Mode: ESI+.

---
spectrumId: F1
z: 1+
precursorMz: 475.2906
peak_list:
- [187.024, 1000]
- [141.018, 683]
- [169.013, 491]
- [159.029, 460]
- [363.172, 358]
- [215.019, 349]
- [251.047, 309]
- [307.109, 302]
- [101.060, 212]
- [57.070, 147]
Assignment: Likely formula C24H42O9 ([M+H]+, ion C24H43O9+). Class: Carboxylic acids and derivatives. (p = 0.91). RT 366 s.
Peak formulas, by exact mass: m/z 57.070 C4H9+; m/z 101.060 C5H9O2+; m/z 141.018 C6H5O4+; m/z 159.029 C6H7O5+; m/z 169.013 C7H5O5+; m/z 187.024 C7H7O6+; m/z 215.019 C8H7O7+

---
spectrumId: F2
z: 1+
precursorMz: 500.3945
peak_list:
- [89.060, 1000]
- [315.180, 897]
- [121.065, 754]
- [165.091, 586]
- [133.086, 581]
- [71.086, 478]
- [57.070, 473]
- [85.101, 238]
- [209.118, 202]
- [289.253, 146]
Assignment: Ion formula C28H54NO6+; adduct and structure open. Class: Benzene and substituted derivatives. (p = 0.96). RT 381 s.
Peak formulas, by exact mass: m/z 57.070 C4H9+; m/z 71.086 C5H11+; m/z 85.101 C6H13+; m/z 121.065 C8H9O+; m/z 165.091 C10H13O2+; m/z 209.118 C12H17O3+; m/z 315.180 C16H27O6+

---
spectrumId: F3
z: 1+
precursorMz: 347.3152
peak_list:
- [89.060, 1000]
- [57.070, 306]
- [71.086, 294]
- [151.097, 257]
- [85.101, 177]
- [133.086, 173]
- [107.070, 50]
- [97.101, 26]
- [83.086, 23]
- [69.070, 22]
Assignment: Ion formula C20H43O4+; adduct and structure open. Class: Organooxygen compounds. (p = 1.00). RT 390 s.
Peak formulas, by exact mass: m/z 57.070 C4H9+; m/z 71.086 C5H11+; m/z 85.101 C6H13+; m/z 107.070 C4H11O3+; m/z 151.097 C6H15O4+

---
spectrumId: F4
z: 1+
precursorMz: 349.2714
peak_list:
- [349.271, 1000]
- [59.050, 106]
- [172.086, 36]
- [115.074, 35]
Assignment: Ion formula C20H38NaO3+; adduct and structure open. Another ion of the same compound would help confirm this. (p = 0.97). RT 409 s.
Peak formulas, by exact mass: m/z 59.050 C3H7O+; m/z 115.074 C6H11O2+; m/z 349.271 C20H38NaO3+ (precursor)

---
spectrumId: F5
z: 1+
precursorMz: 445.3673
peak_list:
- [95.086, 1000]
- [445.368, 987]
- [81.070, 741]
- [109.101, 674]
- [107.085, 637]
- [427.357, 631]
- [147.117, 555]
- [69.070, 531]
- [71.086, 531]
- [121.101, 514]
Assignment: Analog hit: Cholestan-3-One | CC(C)CCCC(C)C1CCC2C3CCC4CC(=O)CCC4(C)C3CCC12C | [M+H]+ | delta +58.0055 | +C2H2O2. (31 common, 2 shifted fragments) Likely C29H48O3, observed as [M+H]+. The formula is firmer than the structure. RT 413 s.
Peak formulas, by exact mass: m/z 69.070 C5H9+; m/z 71.086 C5H11+; m/z 81.070 C6H9+; m/z 95.086 C7H11+; m/z 107.085 C8H11+; m/z 109.101 C8H13+; m/z 121.101 C9H13+; m/z 147.117 C11H15+; m/z 445.368 C29H49O3+ (precursor)

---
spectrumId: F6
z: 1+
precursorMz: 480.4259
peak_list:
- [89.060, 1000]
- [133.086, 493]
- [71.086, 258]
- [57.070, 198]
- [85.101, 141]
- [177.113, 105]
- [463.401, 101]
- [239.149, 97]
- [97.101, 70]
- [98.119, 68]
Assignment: Likely formula C26H54O6 ([M+NH4]+, ion C26H58NO6+). Class: Organooxygen compounds. (p = 0.97). RT 419 s.
Peak formulas, by exact mass: m/z 57.070 C4H9+; m/z 71.086 C5H11+; m/z 85.101 C6H13+; m/z 97.101 C7H13+; m/z 239.149 C10H23O6+
Chance of each structure for C26H54O6 [M+NH4]+: 2-[2-[2-[2-(2-hexadecoxyethoxy)ethoxy]ethoxy]ethoxy]ethanol, CCCCCCCCCCCCCCCCOCCOCCOCCOCCOCCO, p=48%; something else, p=52%

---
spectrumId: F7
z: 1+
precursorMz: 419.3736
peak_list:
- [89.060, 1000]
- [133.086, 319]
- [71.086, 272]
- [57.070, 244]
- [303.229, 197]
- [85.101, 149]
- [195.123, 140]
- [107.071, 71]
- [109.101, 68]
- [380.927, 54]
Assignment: Likely formula C24H50O5 ([M+H]+, ion C24H51O5+). Class: Organooxygen compounds. (p = 0.94). RT 420 s.
Peak formulas, by exact mass: m/z 57.070 C4H9+; m/z 71.086 C5H11+; m/z 85.101 C6H13+; m/z 107.071 C4H11O3+; m/z 109.101 C8H13+; m/z 195.123 C8H19O5+
Chance of each structure for C24H50O5 [M+H]+: 2-[2-[2-(2-hexadecoxyethoxy)ethoxy]ethoxy]ethanol, CCCCCCCCCCCCCCCCOCCOCCOCCOCCO, p=49%; something else, p=51%

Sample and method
Source: Homo sapiens
Instrument: Q Exactive
Run details: treatment: bacteriophage therapy with antibiotics; time: day 19; extract: ethanol-water (1:1); method: C18 reverse phase, positive ESI, Q Exactive; material: nasal cavity swab; clinical group: Staphylococcus aureus device infection
Study: Bacteriophage
Accession: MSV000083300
